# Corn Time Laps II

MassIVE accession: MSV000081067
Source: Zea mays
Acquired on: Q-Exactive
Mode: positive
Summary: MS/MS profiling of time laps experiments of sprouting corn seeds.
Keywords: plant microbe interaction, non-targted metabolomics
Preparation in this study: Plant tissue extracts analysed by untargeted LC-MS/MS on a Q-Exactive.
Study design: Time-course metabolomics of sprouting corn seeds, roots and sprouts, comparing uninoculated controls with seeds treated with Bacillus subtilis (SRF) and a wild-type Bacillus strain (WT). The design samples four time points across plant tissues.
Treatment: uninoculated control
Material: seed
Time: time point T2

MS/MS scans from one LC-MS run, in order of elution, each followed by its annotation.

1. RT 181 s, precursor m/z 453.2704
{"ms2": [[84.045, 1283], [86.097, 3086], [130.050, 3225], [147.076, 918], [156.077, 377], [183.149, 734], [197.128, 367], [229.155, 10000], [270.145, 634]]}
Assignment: C22H37N4O6+; most likely C22H36N4O6 as [M+H]+. No structure assigned. Estimated probability 0.93.
Peak assignments: m/z 84.045 C4H6NO+; m/z 86.097 C5H12N+; m/z 130.050 C5H8NO3+; m/z 147.076 C5H11N2O3+; m/z 183.149 C10H19N2O+; m/z 229.155 C11H21N2O3+; m/z 270.145 C12H20N3O4+

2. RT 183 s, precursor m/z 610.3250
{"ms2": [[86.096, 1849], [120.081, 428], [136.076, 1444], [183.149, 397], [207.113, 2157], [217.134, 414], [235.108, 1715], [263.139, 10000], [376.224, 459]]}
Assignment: C32H44N5O7+; most likely C32H43N5O7 as [M+H]+. No structure assigned. Estimated probability 0.99.
Peak assignments: m/z 86.096 C5H12N+; m/z 120.081 C8H10N+; m/z 136.076 C8H10NO+; m/z 207.113 C11H15N2O2+; m/z 217.134 C13H17N2O+; m/z 235.108 C12H15N2O3+; m/z 263.139 C14H19N2O3+; m/z 376.224 C20H30N3O4+

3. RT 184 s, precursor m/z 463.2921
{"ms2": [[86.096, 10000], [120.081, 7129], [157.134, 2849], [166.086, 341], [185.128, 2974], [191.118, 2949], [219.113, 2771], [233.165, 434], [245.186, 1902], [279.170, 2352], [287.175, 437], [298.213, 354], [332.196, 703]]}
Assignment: C24H39N4O5+; most likely C24H38N4O5 as [M+H]+. No structure assigned. Estimated probability 0.98.
Peak assignments: m/z 86.096 C5H12N+; m/z 120.081 C8H10N+; m/z 157.134 C8H17N2O+; m/z 185.128 C9H17N2O2+; m/z 191.118 C11H15N2O+; m/z 219.113 C12H15N2O2+; m/z 233.165 C14H21N2O+; m/z 245.186 C12H25N2O3+; m/z 279.170 C15H23N2O3+; m/z 287.175 C17H23N2O2+; m/z 332.196 C18H26N3O3+

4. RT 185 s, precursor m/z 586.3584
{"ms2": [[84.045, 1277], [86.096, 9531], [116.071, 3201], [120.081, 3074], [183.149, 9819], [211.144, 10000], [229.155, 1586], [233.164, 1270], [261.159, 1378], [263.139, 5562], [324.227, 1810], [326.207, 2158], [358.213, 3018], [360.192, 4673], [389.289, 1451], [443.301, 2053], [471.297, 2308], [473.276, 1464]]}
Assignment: C31H48N5O6+; most likely C31H47N5O6 as [M+H]+. No structure assigned. Class: Polypeptides. Estimated probability 0.97.
Peak assignments: m/z 84.045 C4H6NO+; m/z 86.096 C5H12N+; m/z 116.071 C5H10NO2+; m/z 120.081 C8H10N+; m/z 183.149 C10H19N2O+; m/z 211.144 C11H19N2O2+; m/z 229.155 C11H21N2O3+; m/z 233.164 C14H21N2O+; m/z 261.159 C15H21N2O2+; m/z 263.139 C14H19N2O3+; m/z 324.227 C17H30N3O3+; m/z 326.207 C16H28N3O4+; m/z 358.213 C20H28N3O3+; m/z 360.192 C19H26N3O4+; m/z 389.289 C21H41O6+; m/z 443.301 C25H39N4O3+; m/z 471.297 C26H39N4O4+; m/z 473.276 C25H37N4O5+

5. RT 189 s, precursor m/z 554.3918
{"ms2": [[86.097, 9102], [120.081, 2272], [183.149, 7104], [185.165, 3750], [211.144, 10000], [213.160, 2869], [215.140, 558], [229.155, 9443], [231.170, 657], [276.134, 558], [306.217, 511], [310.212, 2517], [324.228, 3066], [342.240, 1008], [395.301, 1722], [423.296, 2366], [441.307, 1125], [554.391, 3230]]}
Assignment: C28H52N5O6+; most likely C28H51N5O6 as [M+H]+. No structure assigned. Class: Polypeptides. Estimated probability 0.95.
Peak assignments: m/z 86.097 C5H12N+; m/z 120.081 C8H10N+; m/z 183.149 C10H19N2O+; m/z 185.165 C10H21N2O+; m/z 211.144 C11H19N2O2+; m/z 213.160 C11H21N2O2+; m/z 215.140 C10H19N2O3+; m/z 229.155 C11H21N2O3+; m/z 231.170 C11H23N2O3+; m/z 276.134 C14H18N3O3+; m/z 306.217 C17H28N3O2+; m/z 310.212 C16H28N3O3+; m/z 324.228 C17H30N3O3+; m/z 342.240 C17H32N3O4+; m/z 395.301 C21H39N4O3+; m/z 423.296 C22H39N4O4+; m/z 441.307 C22H41N4O5+; m/z 554.391 C28H52N5O6+ (precursor)
